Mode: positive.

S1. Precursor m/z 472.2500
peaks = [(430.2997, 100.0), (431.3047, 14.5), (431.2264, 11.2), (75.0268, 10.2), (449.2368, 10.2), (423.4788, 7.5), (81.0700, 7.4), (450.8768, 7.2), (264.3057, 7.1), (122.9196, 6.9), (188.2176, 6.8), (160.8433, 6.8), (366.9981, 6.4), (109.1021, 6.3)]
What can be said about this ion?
No confident match or formula. tR 406 s.

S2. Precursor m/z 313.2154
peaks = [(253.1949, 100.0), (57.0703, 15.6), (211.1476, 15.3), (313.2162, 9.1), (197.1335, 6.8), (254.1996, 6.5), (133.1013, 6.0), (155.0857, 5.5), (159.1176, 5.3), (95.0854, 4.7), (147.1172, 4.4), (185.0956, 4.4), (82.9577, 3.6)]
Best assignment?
Composition C21H29O2+; not identified further. Class: Prenol lipids. Confidence 1.00. tR 400 s.
Peak assignments: 57.0703 = C4H9+; 95.0854 = C7H11+; 133.1013 = C10H13+ (C11H16O2 lost); 147.1172 = C11H15+ (C10H14O2 lost); 155.0857 = C12H11+ (C9H18O2 lost); 159.1176 = C12H15+ (C9H14O2 lost); 185.0956 = C13H13O+ (C8H16O lost); 197.1335 = C15H17+ (C6H12O2 lost); 211.1476 = C16H19+ (C5H10O2 lost); 253.1949 = C19H25+ (C2H4O2 lost); 313.2162 = C21H29O2+ (precursor)

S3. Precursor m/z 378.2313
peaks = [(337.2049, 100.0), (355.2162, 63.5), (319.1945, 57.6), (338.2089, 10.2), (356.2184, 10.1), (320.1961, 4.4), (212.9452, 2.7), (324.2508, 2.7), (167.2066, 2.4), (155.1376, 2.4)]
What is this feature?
Not annotated. tR 392 s.

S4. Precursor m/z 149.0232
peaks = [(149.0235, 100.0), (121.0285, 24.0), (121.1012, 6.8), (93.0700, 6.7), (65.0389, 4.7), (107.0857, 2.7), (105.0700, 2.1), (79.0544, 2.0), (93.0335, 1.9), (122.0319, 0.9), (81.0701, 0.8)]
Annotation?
Composition C8H5O3+; not identified further. Confidence 1.00. tR 407 s.
Peak assignments: 65.0389 = C5H5+ (C3O3 lost); 93.0335 = C6H5O+ (C2O2 lost); 121.0285 = C7H5O2+ (CO lost); 149.0235 = C8H5O3+ (precursor)

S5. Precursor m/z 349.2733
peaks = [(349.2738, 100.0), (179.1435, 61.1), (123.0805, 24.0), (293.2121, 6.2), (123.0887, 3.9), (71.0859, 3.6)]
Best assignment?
Composition C22H37O3+; not identified further. Confidence 0.99. tR 421 s.
Peak assignments: 71.0859 = C5H11+; 123.0805 = C8H11O+; 179.1435 = C12H19O+ (C10H18O2 lost); 293.2121 = C18H29O3+ (C4H8 lost); 349.2738 = C22H37O3+ (precursor)

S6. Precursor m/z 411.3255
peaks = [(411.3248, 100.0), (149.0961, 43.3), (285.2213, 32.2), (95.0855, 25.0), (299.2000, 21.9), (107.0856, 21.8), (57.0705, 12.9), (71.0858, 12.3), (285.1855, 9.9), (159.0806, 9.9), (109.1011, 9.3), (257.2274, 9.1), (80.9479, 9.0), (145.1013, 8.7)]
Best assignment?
Composition C28H43O2+; not identified further. Confidence 0.98. tR 421 s.
Peak assignments: 57.0705 = C4H9+; 71.0858 = C5H11+; 95.0855 = C7H11+; 107.0856 = C8H11+; 109.1011 = C8H13+; 145.1013 = C11H13+; 149.0961 = C10H13O+; 159.0806 = C11H11O+; 257.2274 = C19H29+ (C9H14O2 lost); 285.1855 = C19H25O2+ (C9H18 lost); 285.2213 = C20H29O+ (C8H14O lost); 299.2000 = C20H27O2+ (C8H16 lost); 411.3248 = C28H43O2+ (precursor)

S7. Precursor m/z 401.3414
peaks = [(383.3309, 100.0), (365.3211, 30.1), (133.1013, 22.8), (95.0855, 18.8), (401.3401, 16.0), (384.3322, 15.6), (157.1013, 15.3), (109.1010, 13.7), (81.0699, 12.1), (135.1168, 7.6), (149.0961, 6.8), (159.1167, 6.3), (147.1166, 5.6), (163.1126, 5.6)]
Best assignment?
Composition C27H45O2+; not identified further. Class: Steroids and steroid derivatives. Confidence 1.00. tR 414 s.
Peak assignments: 81.0699 = C6H9+; 95.0855 = C7H11+; 109.1010 = C8H13+; 133.1013 = C10H13+; 135.1168 = C10H15+; 147.1166 = C11H15+; 149.0961 = C10H13O+; 157.1013 = C12H13+; 159.1167 = C12H15+; 163.1126 = C11H15O+; 365.3211 = C27H41+ (2 H2O lost); 383.3309 = C27H43O+ (H2O lost); 401.3401 = C27H45O2+ (precursor)

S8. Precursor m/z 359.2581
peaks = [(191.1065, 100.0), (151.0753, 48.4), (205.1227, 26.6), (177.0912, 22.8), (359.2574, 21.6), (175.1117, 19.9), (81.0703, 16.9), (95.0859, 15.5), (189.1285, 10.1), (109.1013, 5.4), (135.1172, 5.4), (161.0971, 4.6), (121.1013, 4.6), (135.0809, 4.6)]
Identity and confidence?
Composition C23H35O3+; not identified further. Confidence 1.00. tR 410 s.
Peak assignments: 81.0703 = C6H9+; 95.0859 = C7H11+; 109.1013 = C8H13+; 121.1013 = C9H13+; 135.0809 = C9H11O+; 135.1172 = C10H15+; 151.0753 = C9H11O2+; 161.0971 = C11H13O+ (C12H22O2 lost); 175.1117 = C12H15O+ (C11H20O2 lost); 177.0912 = C11H13O2+ (C12H22O lost); 189.1285 = C13H17O+ (C10H18O2 lost); 191.1065 = C12H15O2+ (C11H20O lost); 205.1227 = C13H17O2+ (C10H18O lost); 359.2574 = C23H35O3+ (precursor)

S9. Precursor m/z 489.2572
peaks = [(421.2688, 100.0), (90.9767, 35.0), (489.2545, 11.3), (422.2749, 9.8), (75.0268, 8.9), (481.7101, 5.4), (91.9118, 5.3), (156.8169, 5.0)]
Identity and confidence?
Unknown. tR 407 s.

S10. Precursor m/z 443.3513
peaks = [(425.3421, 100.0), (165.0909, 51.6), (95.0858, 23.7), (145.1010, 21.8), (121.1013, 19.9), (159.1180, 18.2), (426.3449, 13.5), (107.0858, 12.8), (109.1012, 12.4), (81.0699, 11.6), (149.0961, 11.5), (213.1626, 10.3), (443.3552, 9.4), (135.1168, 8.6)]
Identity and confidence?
Composition C29H47O3+; not identified further. Class: Steroids and steroid derivatives. Confidence 0.99. tR 389 s.
Peak assignments: 81.0699 = C6H9+; 95.0858 = C7H11+; 107.0858 = C8H11+; 109.1012 = C8H13+; 121.1013 = C9H13+; 135.1168 = C10H15+; 145.1010 = C11H13+; 149.0961 = C10H13O+; 165.0909 = C10H13O2+; 425.3421 = C29H45O2+ (H2O lost); 443.3552 = C29H47O3+ (precursor)

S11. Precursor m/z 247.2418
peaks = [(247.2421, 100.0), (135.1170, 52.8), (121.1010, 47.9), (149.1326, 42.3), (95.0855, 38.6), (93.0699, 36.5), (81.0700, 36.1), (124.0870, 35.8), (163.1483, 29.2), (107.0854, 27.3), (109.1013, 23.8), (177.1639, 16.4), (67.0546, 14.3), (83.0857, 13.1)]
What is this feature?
Composition C18H31+; not identified further. Confidence 1.00. tR 417 s.
Peak assignments: 67.0546 = C5H7+ (C13H24 lost); 81.0700 = C6H9+ (C12H22 lost); 83.0857 = C6H11+ (C12H20 lost); 93.0699 = C7H9+ (C11H22 lost); 95.0855 = C7H11+ (C11H20 lost); 107.0854 = C8H11+ (C10H20 lost); 109.1013 = C8H13+ (C10H18 lost); 121.1010 = C9H13+ (C9H18 lost); 135.1170 = C10H15+ (C8H16 lost); 149.1326 = C11H17+ (C7H14 lost); 163.1483 = C12H19+ (C6H12 lost); 177.1639 = C13H21+ (C5H10 lost); 247.2421 = C18H31+ (precursor)

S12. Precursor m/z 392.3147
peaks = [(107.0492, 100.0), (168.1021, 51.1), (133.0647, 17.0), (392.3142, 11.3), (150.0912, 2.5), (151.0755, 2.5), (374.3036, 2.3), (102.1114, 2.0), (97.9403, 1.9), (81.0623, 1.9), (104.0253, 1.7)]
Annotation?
C24H42NO3+; most likely C24H41NO3 as [M+H]+. No structure assigned. Class: Benzene and substituted derivatives. Confidence 0.99. tR 417 s.
Peak assignments: 107.0492 = C7H7O+; 133.0647 = C9H9O+; 168.1021 = C9H14NO2+; 392.3142 = C24H42NO3+ (precursor)
Chance of each structure for C24H41NO3 [M+H]+: CCCCCCCCCCCCCCC(=O)NC(CO)Cc1ccc(O)cc1 (in silico) (16%); none of these (84%)

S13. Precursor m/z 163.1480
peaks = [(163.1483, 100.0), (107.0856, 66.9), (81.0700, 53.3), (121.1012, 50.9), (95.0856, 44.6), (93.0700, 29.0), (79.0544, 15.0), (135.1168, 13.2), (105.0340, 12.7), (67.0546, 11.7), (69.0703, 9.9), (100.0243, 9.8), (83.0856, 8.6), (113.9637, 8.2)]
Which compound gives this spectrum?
Composition C12H19+; not identified further. Confidence 0.99. tR 405 s.
Peak assignments: 67.0546 = C5H7+ (C7H12 lost); 69.0703 = C5H9+ (C7H10 lost); 79.0544 = C6H7+ (C6H12 lost); 81.0700 = C6H9+ (C6H10 lost); 83.0856 = C6H11+ (C6H8 lost); 93.0700 = C7H9+ (C5H10 lost); 95.0856 = C7H11+ (C5H8 lost); 107.0856 = C8H11+ (C4H8 lost); 121.1012 = C9H13+ (C3H6 lost); 135.1168 = C10H15+ (C2H4 lost); 163.1483 = C12H19+ (precursor)

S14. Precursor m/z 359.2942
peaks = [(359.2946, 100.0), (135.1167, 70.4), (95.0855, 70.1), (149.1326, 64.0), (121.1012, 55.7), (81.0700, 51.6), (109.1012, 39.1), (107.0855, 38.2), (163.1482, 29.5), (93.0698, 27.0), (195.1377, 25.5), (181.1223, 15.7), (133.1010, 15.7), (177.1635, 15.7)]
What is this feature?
C24H40O3, seen as [M+H-H2O]+. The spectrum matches Lithocholic acid, CC(CCC(=O)O)C1CCC2C3CCC4CC(O)CCC4(C)C3CCC12C (MSI level 2). Compound class: Lipids and lipid-like molecules > Steroids and steroid derivatives. tR 397 s.
Peak assignments: 81.0700 = C6H9+; 93.0698 = C7H9+; 95.0855 = C7H11+; 107.0855 = C8H11+; 109.1012 = C8H13+; 121.1012 = C9H13+; 133.1010 = C10H13+; 135.1167 = C10H15+; 149.1326 = C11H17+; 163.1482 = C12H19+ (C12H20O2 lost); 177.1635 = C13H21+ (C11H18O2 lost); 181.1223 = C11H17O2+ (C13H22 lost); 195.1377 = C12H19O2+ (C12H20 lost); 359.2946 = C24H39O2+ (precursor)

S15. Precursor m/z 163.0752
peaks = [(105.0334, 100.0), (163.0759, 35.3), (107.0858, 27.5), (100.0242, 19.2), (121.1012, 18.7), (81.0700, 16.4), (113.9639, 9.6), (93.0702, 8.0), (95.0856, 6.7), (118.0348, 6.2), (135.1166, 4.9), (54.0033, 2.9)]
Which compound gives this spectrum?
Composition C10H11O2+; not identified further. Confidence 1.00. tR 398 s.
Peak assignments: 81.0700 = C6H9+ (C4H2O2 lost); 93.0702 = C7H9+ (C3H2O2 lost); 105.0334 = C7H5O+ (C3H6O lost); 107.0858 = C8H11+ (C2O2 lost); 163.0759 = C10H11O2+ (precursor)
Chance of each structure: Allyl benzoate, C=CCOC(=O)c1ccccc1 as [M+H]+ (23%); Benzoylacetone, CC(=O)CC(=O)c1ccccc1 as [M+H]+ (15%); 3-hydroxypropyl benzoate, O=C(OCCCO)c1ccccc1 as [M+H-H2O]+ (5%); none of these (57%)

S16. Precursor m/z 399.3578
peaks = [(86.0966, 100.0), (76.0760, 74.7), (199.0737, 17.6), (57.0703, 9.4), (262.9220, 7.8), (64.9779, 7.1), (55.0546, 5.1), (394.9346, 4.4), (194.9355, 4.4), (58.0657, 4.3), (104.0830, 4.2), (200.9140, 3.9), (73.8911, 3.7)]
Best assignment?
C23H47N2O3+; most likely C23H46N2O3 as [M+H]+. No structure assigned. Class: Carboxylic acids and derivatives. Confidence 0.91. tR 429 s.
Peak assignments: 55.0546 = C4H7+; 57.0703 = C4H9+; 58.0657 = C3H8N+; 76.0760 = C3H10NO+; 86.0966 = C5H12N+

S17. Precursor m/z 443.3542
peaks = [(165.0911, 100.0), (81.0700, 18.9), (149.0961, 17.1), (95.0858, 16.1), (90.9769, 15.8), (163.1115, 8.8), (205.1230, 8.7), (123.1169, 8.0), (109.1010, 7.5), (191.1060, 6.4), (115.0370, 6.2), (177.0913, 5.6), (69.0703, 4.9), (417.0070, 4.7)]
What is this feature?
Composition C29H47O3+; not identified further. Class: Prenol lipids. Confidence 1.00. tR 426 s.
Peak assignments: 69.0703 = C5H9+; 81.0700 = C6H9+; 95.0858 = C7H11+; 109.1010 = C8H13+; 123.1169 = C9H15+; 149.0961 = C10H13O+; 163.1115 = C11H15O+; 165.0911 = C10H13O2+; 177.0913 = C11H13O2+; 191.1060 = C12H15O2+; 205.1230 = C13H17O2+
Chance of each structure: 13'-carboxy-alpha-tocopherol, Cc1c(C)c2c(c(C)c1O)CCC(C)(CCCC(C)CCCC(C)CCCC(C)C(=O)O)O2 as [M+H-H2O]+ (9%); CC(C=O)=CCCC(C)CCCC(C)CCCC1(C)CCc2c(C)c(O)c(C)c(C)c2O1 as [M+H]+ (in silico) (3%); none of these (88%)

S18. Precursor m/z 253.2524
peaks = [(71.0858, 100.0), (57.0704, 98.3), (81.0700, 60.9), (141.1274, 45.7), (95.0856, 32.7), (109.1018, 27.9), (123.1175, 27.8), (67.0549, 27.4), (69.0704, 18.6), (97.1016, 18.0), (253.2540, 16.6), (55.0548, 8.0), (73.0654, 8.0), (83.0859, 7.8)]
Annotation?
Composition C17H33O+; not identified further. Class: Fatty Acyls. Confidence 1.00. tR 429 s.
Peak assignments: 55.0548 = C4H7+ (C13H26O lost); 57.0704 = C4H9+ (C13H24O lost); 67.0549 = C5H7+ (C12H26O lost); 69.0704 = C5H9+ (C12H24O lost); 71.0858 = C5H11+ (C12H22O lost); 73.0654 = C4H9O+ (C13H24 lost); 81.0700 = C6H9+ (C11H24O lost); 83.0859 = C6H11+ (C11H22O lost); 95.0856 = C7H11+ (C10H22O lost); 97.1016 = C7H13+ (C10H20O lost); 109.1018 = C8H13+ (C9H20O lost); 123.1175 = C9H15+ (C8H18O lost); 141.1274 = C9H17O+ (C8H16 lost); 253.2540 = C17H33O+ (precursor)

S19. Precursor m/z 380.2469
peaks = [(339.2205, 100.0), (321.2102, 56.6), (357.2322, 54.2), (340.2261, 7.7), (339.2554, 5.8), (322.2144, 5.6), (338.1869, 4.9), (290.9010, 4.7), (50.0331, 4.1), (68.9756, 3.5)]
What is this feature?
No annotation. tR 418 s.

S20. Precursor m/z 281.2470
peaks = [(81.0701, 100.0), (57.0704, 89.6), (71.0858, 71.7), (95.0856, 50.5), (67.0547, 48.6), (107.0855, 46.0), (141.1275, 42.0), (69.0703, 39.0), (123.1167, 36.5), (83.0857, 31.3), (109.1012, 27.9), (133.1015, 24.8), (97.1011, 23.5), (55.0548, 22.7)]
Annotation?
Composition C18H33O2+; not identified further. Class: Fatty Acyls. Confidence 1.00. tR 430 s.
Peak assignments: 55.0548 = C4H7+; 57.0704 = C4H9+; 67.0547 = C5H7+; 69.0703 = C5H9+; 71.0858 = C5H11+; 81.0701 = C6H9+; 83.0857 = C6H11+ (C12H22O2 lost); 95.0856 = C7H11+ (C11H22O2 lost); 97.1011 = C7H13+ (C11H20O2 lost); 107.0855 = C8H11+ (C10H22O2 lost); 109.1012 = C8H13+ (C10H20O2 lost); 123.1167 = C9H15+ (C9H18O2 lost); 133.1015 = C10H13+ (C8H20O2 lost); 141.1275 = C9H17O+ (C9H16O lost)

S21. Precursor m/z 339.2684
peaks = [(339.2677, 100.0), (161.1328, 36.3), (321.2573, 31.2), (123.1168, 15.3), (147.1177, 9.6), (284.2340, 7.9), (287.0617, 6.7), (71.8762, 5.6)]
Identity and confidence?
Composition C24H35O+; not identified further. Confidence 0.94. tR 414 s.
Peak assignments: 123.1168 = C9H15+; 147.1177 = C11H15+ (C13H20O lost); 161.1328 = C12H17+ (C12H18O lost); 321.2573 = C24H33+ (H2O lost); 339.2677 = C24H35O+ (precursor)

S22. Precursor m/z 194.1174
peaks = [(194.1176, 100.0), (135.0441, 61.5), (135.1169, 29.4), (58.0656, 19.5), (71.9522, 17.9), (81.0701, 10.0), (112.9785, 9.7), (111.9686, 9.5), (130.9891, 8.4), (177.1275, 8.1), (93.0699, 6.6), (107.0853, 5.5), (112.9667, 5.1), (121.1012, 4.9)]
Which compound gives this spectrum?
Composition C11H16NO2+; not identified further. Confidence 1.00. tR 405 s.
Peak assignments: 58.0656 = C3H8N+ (C8H8O2 lost); 81.0701 = C6H9+ (C5H7NO2 lost); 93.0699 = C7H9+ (C4H7NO2 lost); 107.0853 = C8H11+ (C3H5NO2 lost); 121.1012 = C9H13+ (C2H3NO2 lost); 135.0441 = C8H7O2+ (C3H9N lost); 135.1169 = C10H15+ (CHNO2 lost); 194.1176 = C11H16NO2+ (precursor)
Chance of each structure for C11H16NO2 [M]+: (4-carboxyphenyl)methyl-trimethylazanium, C[N+](C)(C)Cc1ccc(C(=O)O)cc1 (30%); none of these (70%)

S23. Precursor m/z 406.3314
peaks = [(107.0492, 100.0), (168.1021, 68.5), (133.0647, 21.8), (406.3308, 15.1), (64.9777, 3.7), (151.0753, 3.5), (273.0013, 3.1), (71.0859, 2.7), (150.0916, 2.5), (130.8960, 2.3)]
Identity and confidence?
C25H44NO3+; most likely C25H43NO3 as [M+H]+. No structure assigned. Class: Benzene and substituted derivatives. Confidence 1.00. tR 439 s.
Peak assignments: 107.0492 = C7H7O+; 133.0647 = C9H9O+; 168.1021 = C9H14NO2+; 406.3308 = C25H44NO3+ (precursor)
Chance of each structure for C25H43NO3 [M+H]+: CCCCCCCCCCCCCCCC(=O)NC(CO)Cc1ccc(O)cc1 (in silico) (17%); none of these (83%)

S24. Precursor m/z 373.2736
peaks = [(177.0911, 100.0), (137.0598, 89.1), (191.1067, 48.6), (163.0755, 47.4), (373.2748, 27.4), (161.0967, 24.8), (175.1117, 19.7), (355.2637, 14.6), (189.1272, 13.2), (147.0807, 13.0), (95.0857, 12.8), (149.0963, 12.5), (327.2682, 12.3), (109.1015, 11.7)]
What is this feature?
Composition C24H37O3+; not identified further. Confidence 0.99. tR 426 s.
Peak assignments: 95.0857 = C7H11+; 109.1015 = C8H13+; 137.0598 = C8H9O2+; 147.0807 = C10H11O+; 149.0963 = C10H13O+; 161.0967 = C11H13O+; 163.0755 = C10H11O2+; 175.1117 = C12H15O+ (C12H22O2 lost); 177.0911 = C11H13O2+ (C13H24O lost); 189.1272 = C13H17O+ (C11H20O2 lost); 191.1067 = C12H15O2+ (C12H22O lost); 327.2682 = C23H35O+ (CH2O2 lost); 355.2637 = C24H35O2+ (H2O lost); 373.2748 = C24H37O3+ (precursor)

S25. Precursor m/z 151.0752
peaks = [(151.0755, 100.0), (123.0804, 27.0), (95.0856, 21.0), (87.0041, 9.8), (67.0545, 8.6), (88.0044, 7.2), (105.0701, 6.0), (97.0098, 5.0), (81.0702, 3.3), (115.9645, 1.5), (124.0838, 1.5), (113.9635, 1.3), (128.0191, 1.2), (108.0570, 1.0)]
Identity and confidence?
Composition C9H11O2+; not identified further. Confidence 0.99. tR 409 s.
Peak assignments: 67.0545 = C5H7+ (C4H4O2 lost); 81.0702 = C6H9+ (C3H2O2 lost); 95.0856 = C7H11+ (C2O2 lost); 105.0701 = C8H9+ (CH2O2 lost); 123.0804 = C8H11O+ (CO lost); 151.0755 = C9H11O2+ (precursor)

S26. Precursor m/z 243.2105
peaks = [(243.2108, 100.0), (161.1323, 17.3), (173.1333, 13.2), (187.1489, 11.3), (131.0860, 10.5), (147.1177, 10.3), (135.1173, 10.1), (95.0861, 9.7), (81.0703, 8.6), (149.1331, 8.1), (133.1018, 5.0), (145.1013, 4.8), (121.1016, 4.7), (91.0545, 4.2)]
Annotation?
Composition C18H27+; not identified further. Confidence 1.00. tR 405 s.
Peak assignments: 81.0703 = C6H9+ (C12H18 lost); 91.0545 = C7H7+ (C11H20 lost); 95.0861 = C7H11+ (C11H16 lost); 121.1016 = C9H13+ (C9H14 lost); 131.0860 = C10H11+ (C8H16 lost); 133.1018 = C10H13+ (C8H14 lost); 135.1173 = C10H15+ (C8H12 lost); 145.1013 = C11H13+ (C7H14 lost); 147.1177 = C11H15+ (C7H12 lost); 149.1331 = C11H17+ (C7H10 lost); 161.1323 = C12H17+ (C6H10 lost); 173.1333 = C13H17+ (C5H10 lost); 187.1489 = C14H19+ (C4H8 lost); 243.2108 = C18H27+ (precursor)
Chance of each structure for C18H28O [M+H-H2O]+: CCC=CCC=CCC=CC=CC(O)CC=CCC (in silico) (4%); CCC=CCC=CC=CC(O)CC=CCC=CCC (in silico) (3%); CCC=CCC=CCC=CCC=CC=CC(O)CC (in silico) (3%); none of these (90%)

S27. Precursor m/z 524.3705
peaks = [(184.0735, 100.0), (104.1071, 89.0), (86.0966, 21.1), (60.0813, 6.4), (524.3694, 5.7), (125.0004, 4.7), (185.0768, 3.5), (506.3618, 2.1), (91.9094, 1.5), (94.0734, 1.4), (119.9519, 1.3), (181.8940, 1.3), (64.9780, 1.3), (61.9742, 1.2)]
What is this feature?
lysophosphatidylcholine; LPC 18:0; C26H54NO7P; [M+H]+. tR 411 s.
Peak assignments: 60.0813 = C3H10N+; 86.0966 = C5H12N+; 104.1071 = C5H14NO+; 125.0004 = C2H6O4P+; 184.0735 = C5H15NO4P+; 524.3694 = C26H55NO7P+ (precursor)

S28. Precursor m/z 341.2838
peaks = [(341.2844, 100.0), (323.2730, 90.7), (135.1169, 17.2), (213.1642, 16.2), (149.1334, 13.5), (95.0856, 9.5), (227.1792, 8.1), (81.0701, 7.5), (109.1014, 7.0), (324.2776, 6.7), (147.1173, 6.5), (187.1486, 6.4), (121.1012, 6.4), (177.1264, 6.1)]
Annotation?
Composition C24H37O+; not identified further. Class: Steroids and steroid derivatives. Confidence 1.00. tR 397 s.
Peak assignments: 81.0701 = C6H9+; 95.0856 = C7H11+; 109.1014 = C8H13+; 121.1012 = C9H13+; 135.1169 = C10H15+; 147.1173 = C11H15+ (C13H22O lost); 149.1334 = C11H17+ (C13H20O lost); 187.1486 = C14H19+ (C10H18O lost); 213.1642 = C16H21+ (C8H16O lost); 227.1792 = C17H23+ (C7H14O lost); 323.2730 = C24H35+ (H2O lost); 341.2844 = C24H37O+ (precursor)

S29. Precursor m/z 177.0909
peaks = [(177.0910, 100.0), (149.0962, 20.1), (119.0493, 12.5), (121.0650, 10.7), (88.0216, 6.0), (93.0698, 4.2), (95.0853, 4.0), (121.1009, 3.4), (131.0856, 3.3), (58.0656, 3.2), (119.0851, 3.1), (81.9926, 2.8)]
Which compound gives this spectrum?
Composition C11H13O2+; not identified further. Confidence 1.00. tR 390 s.
Peak assignments: 93.0698 = C7H9+ (C4H4O2 lost); 95.0853 = C7H11+ (C4H2O2 lost); 119.0493 = C8H7O+ (C3H6O lost); 119.0851 = C9H11+ (C2H2O2 lost); 121.0650 = C8H9O+ (C3H4O lost); 121.1009 = C9H13+ (C2O2 lost); 131.0856 = C10H11+ (CH2O2 lost); 149.0962 = C10H13O+ (CO lost); 177.0910 = C11H13O2+ (precursor)

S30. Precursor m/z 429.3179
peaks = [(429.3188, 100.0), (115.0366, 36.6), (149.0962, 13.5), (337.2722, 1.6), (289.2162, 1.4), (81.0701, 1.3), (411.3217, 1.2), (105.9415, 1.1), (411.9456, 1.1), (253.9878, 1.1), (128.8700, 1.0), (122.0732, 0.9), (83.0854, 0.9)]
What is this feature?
C22H46NaO6+; most likely C22H46O6 as [M+Na]+. No structure assigned. Confidence 0.95. tR 410 s.
Peak assignments: 115.0366 = C3H8NaO3+; 149.0962 = C10H13O+; 337.2722 = C19H38NaO3+ (C3H8O3 lost); 429.3188 = C22H46NaO6+ (precursor)

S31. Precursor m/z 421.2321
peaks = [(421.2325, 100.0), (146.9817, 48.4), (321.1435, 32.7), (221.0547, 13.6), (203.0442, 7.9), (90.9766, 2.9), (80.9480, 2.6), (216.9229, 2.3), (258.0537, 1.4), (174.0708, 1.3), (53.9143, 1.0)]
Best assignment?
C18H39NaO7P+; most likely C18H39O7P as [M+Na]+. No structure assigned. Class: Organic phosphoric acids and derivatives. Confidence 1.00. tR 394 s.
Peak assignments: 146.9817 = C2H5NaO4P+; 203.0442 = C6H13NaO4P+; 221.0547 = C6H15NaO5P+; 321.1435 = C12H27NaO6P+ (C6H12O lost); 421.2325 = C18H39NaO7P+ (precursor)
Chance of each structure for C18H39O7P [M+Na]+: Tri(butoxyethyl)phosphate, CCCCOCCOP(=O)(OCCOCCCC)OCCOCCCC (17%); none of these (83%)

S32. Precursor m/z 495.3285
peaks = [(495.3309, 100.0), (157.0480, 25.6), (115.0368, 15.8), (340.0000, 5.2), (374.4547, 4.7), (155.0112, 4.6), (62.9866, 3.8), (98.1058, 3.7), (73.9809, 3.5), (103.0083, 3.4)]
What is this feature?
Unassigned. tR 428 s.

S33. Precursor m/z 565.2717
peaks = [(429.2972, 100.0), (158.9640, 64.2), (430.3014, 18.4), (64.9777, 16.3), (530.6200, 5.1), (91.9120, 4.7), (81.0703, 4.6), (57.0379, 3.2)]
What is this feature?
Unassigned. tR 405 s.

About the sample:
Species: Rattus norvegicus
MS platform: Q Exactive
Preparation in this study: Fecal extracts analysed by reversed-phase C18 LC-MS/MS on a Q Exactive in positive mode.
Material: feces
Treatment: prebiotic diet
Setting: normal light-dark cycle
Project: ONR Primary - Rat - fecal
Keywords: ONR, Stool, metabolomics, sleep, GNPS
